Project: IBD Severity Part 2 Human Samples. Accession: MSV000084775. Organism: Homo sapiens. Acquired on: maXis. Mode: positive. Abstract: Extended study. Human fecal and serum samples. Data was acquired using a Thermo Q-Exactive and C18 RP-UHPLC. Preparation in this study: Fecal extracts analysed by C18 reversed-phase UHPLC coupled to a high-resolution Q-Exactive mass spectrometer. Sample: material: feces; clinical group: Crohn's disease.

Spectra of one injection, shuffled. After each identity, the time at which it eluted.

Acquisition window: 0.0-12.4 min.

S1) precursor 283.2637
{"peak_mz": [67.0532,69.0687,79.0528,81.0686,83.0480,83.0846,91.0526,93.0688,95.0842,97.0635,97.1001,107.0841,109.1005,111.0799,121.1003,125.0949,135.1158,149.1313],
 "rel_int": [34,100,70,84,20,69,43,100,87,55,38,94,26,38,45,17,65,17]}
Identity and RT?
Ion formula C18H35O2+; adduct and structure open. (p = 1.00). It comes off at 429 s.
Assigned peaks: 149.1313 C11H17+ loss of C7H18O2; 135.1158 C10H15+ loss of C8H20O2; 125.0949 C8H13O+ loss of C10H22O; 121.1003 C9H13+ loss of C9H22O2; 111.0799 C7H11O+ loss of C11H24O; 109.1005 C8H13+ loss of C10H22O2; 107.0841 C8H11+ loss of C10H24O2; 97.1001 C7H13+ loss of C11H22O2; 97.0635 C6H9O+ loss of C12H26O; 95.0842 C7H11+ loss of C11H24O2; 93.0688 C7H9+ loss of C11H26O2; 91.0526 C7H7+ loss of C11H28O2; 83.0846 C6H11+; 83.0480 C5H7O+; 81.0686 C6H9+; 79.0528 C6H7+; 69.0687 C5H9+; 67.0532 C5H7+

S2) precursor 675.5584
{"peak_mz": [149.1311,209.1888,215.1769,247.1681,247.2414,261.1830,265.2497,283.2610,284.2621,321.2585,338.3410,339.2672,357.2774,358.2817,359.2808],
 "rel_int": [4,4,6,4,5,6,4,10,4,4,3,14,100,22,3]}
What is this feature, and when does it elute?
Ion formula C42H75O6+; adduct and structure open. Likely class: Steroids and steroid derivatives. (p = 0.90). It comes off at 588 s.
Assigned peaks: 357.2774 C24H37O2+; 339.2672 C24H35O+; 283.2610 C18H35O2+; 265.2497 C18H33O+; 261.1830 C17H25O2+; 247.1681 C16H23O2+; 215.1769 C16H23+; 149.1311 C11H17+

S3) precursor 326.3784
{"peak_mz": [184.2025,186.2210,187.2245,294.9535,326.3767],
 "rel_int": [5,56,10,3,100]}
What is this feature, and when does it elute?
[M]+ of C22H48N: Didecyl-dimethylammonium, CCCCCCCCCC[N+](C)(C)CCCCCCCCCC, or an isomer much like it. Likely class: Organonitrogen compounds. (p = 0.96). It comes off at 443 s.
Assigned peaks: 326.3767 C22H48N+ (precursor); 186.2210 C12H28N+ loss of C10H20
Structure candidates for C22H48N [M]+, most likely first: Didecyl-dimethylammonium, CCCCCCCCCC[N+](C)(C)CCCCCCCCCC, p=96%; none of these, p=4%

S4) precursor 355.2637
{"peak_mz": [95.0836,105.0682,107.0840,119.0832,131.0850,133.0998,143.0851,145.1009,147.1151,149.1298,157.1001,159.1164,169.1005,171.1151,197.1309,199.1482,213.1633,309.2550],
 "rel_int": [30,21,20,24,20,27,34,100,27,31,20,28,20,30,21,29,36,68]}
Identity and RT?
Ion formula C24H35O2+; adduct and structure open. Likely class: Steroids and steroid derivatives. Possibly formed in the source. (p = 1.00). It comes off at 344 s.
Assigned peaks: 309.2550 C23H33+ loss of CH2O2; 197.1309 C15H17+ loss of C9H18O2; 171.1151 C13H15+ loss of C11H20O2; 169.1005 C13H13+ loss of C11H22O2; 159.1164 C12H15+ loss of C12H20O2; 157.1001 C12H13+ loss of C12H22O2; 147.1151 C11H15+; 145.1009 C11H13+; 143.0851 C11H11+; 133.0998 C10H13+; 131.0850 C10H11+; 107.0840 C8H11+; 105.0682 C8H9+

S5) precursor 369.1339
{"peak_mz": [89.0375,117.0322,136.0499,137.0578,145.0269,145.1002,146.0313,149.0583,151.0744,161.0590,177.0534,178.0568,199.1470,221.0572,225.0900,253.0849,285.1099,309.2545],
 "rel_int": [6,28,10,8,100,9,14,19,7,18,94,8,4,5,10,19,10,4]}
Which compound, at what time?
Putatively curcumin (C21H20O6, [M+H]+): COc1cc(C=CC(=O)CC(=O)C=Cc2ccc(O)c(OC)c2)ccc1O. Class: Phenylpropanoids and polyketides > Diarylheptanoids. It comes off at 340 s.
Assigned peaks: 285.1099 C17H17O4+ loss of C4H4O2; 253.0849 C16H13O3+ loss of C5H8O3; 225.0900 C15H13O2+ loss of C6H8O4; 221.0572 C15H9O2+ loss of C6H12O4; 177.0534 C10H9O3+ feruloyl acylium; 161.0590 C10H9O2+; 151.0744 C9H11O2+ (*C=Cc1ccc(O)c(OC)c1); 149.0583 C9H9O2+ (*C=Cc1ccc(O)c(OC)c1); 145.0269 C9H5O2+; 137.0578 C8H9O2+; 117.0322 C8H5O+

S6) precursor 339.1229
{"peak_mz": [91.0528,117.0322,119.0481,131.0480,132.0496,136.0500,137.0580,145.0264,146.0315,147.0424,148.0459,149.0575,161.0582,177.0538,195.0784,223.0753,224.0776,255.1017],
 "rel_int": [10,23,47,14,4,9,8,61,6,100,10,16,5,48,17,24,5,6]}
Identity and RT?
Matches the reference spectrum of Demethoxycurcumin. Formula C20H18O5, ion [M+H]+, structure COc1cc(C=CC(=O)CC(=O)C=Cc2ccc(O)cc2)ccc1O. Class: Phenylpropanoids and polyketides > Diarylheptanoids. It comes off at 334 s.
Assigned peaks: 195.0784 C14H11O+ loss of C6H8O4; 177.0538 C10H9O3+ feruloyl acylium; 161.0582 C10H9O2+ (*CC(=O)C=Cc1ccc(O)cc1); 149.0575 C9H9O2+ loss of C11H10O3; 147.0424 C9H7O2+ coumaroyl acylium; 145.0264 C9H5O2+ loss of C11H14O3; 137.0580 C8H9O2+; 131.0480 C9H7O+; 119.0481 C8H7O+ (*C=Cc1ccc(O)cc1); 117.0322 C8H5O+

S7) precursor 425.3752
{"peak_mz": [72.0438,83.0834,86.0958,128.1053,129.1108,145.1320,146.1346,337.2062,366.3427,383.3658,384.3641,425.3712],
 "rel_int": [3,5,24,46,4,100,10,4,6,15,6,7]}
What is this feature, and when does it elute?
Ion C25H49N2O3+, likely [M+H]+ of C25H48N2O3; structure open. (p = 0.90). It comes off at 405 s.
Assigned peaks: 425.3712 C25H49N2O3+ (precursor); 145.1320 C7H17N2O+; 128.1053 C7H14NO+; 86.0958 C5H12N+

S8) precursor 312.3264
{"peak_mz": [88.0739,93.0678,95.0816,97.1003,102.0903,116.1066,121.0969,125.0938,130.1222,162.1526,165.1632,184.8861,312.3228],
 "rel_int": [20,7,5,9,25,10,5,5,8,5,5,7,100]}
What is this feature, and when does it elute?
Ion C20H42NO+, likely [M+H]+ of C20H41NO; structure open. (p = 0.99). It comes off at 550 s.
Assigned peaks: 312.3228 C20H42NO+ (precursor); 165.1632 C12H21+ loss of C8H21NO; 130.1222 C7H16NO+ loss of C13H26; 116.1066 C6H14NO+ loss of C14H28; 102.0903 C5H12NO+; 97.1003 C7H13+
Structure candidates for C20H41NO [M+H]+, most likely first: Icosanamide, CCCCCCCCCCCCCCCCCCCC(N)=O, p=29%; none of these, p=71%

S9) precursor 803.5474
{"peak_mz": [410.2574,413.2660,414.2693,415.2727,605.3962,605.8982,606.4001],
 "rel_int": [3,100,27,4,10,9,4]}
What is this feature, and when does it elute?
Ion formula C48H76NaO8+; adduct and structure open. Likely class: Steroids and steroid derivatives. (p = 1.00). It comes off at 339 s.
Assigned peaks: 605.3962 C33H58NaO8+ loss of C15H18; 413.2660 C26H37O4+

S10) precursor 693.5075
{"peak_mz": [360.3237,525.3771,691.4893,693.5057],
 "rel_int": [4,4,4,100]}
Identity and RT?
Ion formula C43H66N4NaO2+; adduct and structure open. (p = 0.92). It comes off at 577 s.
Assigned peaks: 693.5057 C43H66N4NaO2+ (precursor); 360.3237 C24H42NO+

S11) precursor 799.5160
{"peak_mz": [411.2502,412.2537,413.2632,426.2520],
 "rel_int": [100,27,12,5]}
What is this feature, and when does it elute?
Ion formula C48H72NaO8+; adduct and structure open. Likely class: Steroids and steroid derivatives. (p = 1.00). It comes off at 345 s.
Assigned peaks: 411.2502 C26H35O4+

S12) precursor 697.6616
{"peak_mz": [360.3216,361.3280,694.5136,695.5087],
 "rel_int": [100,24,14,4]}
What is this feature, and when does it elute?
Ion formula C44H86N2NaO2+; adduct and structure open. This ion alone may not settle the call. (p = 0.91). It comes off at 554 s.
